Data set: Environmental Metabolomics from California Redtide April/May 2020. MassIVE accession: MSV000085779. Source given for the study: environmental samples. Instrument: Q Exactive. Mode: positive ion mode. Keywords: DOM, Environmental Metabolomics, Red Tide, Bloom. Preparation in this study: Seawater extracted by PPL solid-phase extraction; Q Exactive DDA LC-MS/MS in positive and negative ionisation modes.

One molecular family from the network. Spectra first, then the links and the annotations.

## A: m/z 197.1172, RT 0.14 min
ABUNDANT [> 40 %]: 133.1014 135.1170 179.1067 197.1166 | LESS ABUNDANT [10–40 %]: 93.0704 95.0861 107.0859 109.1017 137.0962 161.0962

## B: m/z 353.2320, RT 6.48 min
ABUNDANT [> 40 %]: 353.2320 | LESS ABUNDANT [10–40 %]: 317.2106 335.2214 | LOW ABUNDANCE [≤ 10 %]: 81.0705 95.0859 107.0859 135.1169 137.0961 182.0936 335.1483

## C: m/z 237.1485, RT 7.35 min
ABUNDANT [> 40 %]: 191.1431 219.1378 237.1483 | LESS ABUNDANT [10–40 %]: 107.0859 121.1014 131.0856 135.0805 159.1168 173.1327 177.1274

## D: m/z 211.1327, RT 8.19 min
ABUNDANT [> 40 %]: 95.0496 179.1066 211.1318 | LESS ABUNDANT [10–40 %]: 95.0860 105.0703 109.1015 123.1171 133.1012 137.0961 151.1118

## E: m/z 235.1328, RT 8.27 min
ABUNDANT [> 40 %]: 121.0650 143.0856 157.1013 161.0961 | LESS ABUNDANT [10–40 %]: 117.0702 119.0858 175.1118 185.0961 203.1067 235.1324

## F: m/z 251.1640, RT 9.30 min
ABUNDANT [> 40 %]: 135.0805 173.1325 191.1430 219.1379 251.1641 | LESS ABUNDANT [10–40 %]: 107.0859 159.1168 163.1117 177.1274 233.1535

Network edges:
A to D: +14.0155, +CH2
A to B: +156.1149, +C9H16O2
D to F: +40.0313, +C3H4
D to E: +24.0001, +C2
C to F: +14.0155, +CH2

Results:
A: Putatively Loliolide (C11H16O3, [M+H]+): CC1(C)CC(O)CC2(C)OC(=O)C=C12
D: Ion formula C12H19O3+; adduct and structure open.
B: Ion formula C20H33O5+; adduct and structure open.
F: C15H23O3+; most likely C15H22O3 as [M+H]+. No structure assigned.
E: Ion formula C14H19O3+; adduct and structure open.
C: C14H21O3+; most likely C14H20O3 as [M+H]+. No structure assigned.
